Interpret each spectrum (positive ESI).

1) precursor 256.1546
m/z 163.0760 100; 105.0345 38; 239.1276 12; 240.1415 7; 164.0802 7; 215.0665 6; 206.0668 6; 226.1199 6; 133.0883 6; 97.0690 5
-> Ion C13H22NO4+, likely [M+NH4]+ of C13H18O4; structure open. Class: Benzene and substituted derivatives. Confidence 0.93. Elutes at 4.2 min.
Fragment ions: 105.0345 C7H5O+ | 163.0760 C10H11O2+ loss of C3H11NO2 | 239.1276 C13H19O4+ loss of NH3

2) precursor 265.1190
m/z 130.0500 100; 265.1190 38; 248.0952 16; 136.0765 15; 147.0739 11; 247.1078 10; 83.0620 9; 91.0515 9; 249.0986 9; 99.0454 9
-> Level 3: C13H16N2O4 | [M+H]+ | Phenylacetylglutamine or isomer | NC(=O)CCC(NC(=O)Cc1ccccc1)C(=O)O. Elutes at 2.2 min.
Fragment ions: 91.0515 C2H7N2O2+ | 130.0500 C5H8NO3+ | 136.0765 C8H10NO+ | 247.1078 C13H15N2O3+ loss of H2O | 265.1190 precursor

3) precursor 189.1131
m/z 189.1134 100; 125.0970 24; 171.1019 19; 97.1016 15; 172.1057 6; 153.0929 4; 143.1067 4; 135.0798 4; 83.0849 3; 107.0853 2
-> Tentative: Azelaic acid (C9H16O4, [M+H]+), O=C(O)CCCCCCCC(=O)O, or a close isomer. Elutes at 3.2 min.
Fragment ions: 83.0849 C6H11+ | 97.1016 C7H13+ loss of C2H4O4 | 107.0853 C8H11+ loss of CH6O4 | 125.0970 C8H13O+ loss of CH2O2 + H2O | 135.0798 C9H11O+ loss of 3 H2O | 143.1067 C8H15O2+ loss of CH2O2 | 171.1019 C9H15O3+ loss of H2O | 189.1134 precursor

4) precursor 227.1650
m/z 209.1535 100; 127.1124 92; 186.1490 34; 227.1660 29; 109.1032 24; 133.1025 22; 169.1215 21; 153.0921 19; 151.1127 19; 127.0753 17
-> Ion formula C13H23O3+; adduct and structure open. Confidence 0.95. Elutes at 3.0 min.
Fragment ions: 127.0753 C7H11O2+ | 127.1124 C8H15O+ | 133.1025 C10H13+ loss of C3H10O3 | 151.1127 C10H15O+ loss of C3H8O2 | 153.0921 C9H13O2+ loss of C4H10O | 169.1215 C10H17O2+ loss of C3H6O | 209.1535 C13H21O2+ loss of H2O | 227.1660 precursor

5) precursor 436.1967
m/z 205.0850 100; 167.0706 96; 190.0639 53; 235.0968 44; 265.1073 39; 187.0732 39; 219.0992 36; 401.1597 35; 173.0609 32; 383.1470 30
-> Ion formula C22H30NO8+; adduct and structure open. Confidence 0.93. Elutes at 3.8 min.
Fragment ions: 167.0706 C9H11O3+ | 173.0609 C11H9O2+ | 190.0639 C14H8N+ | 205.0850 C12H13O3+ | 235.0968 C13H15O4+ | 265.1073 C14H17O5+ | 383.1470 C22H23O6+ loss of 2 H2O + NH3 | 401.1597 C22H25O7+ loss of H2O + NH3

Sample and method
Source: Homo sapiens
Instrument: maXis
Clinical group: healthy
Method: C18 positive ESI, maXis Q-TOF
Time: week 9
Material: skin swab, Foot
Treatment: personal products resumed
Study: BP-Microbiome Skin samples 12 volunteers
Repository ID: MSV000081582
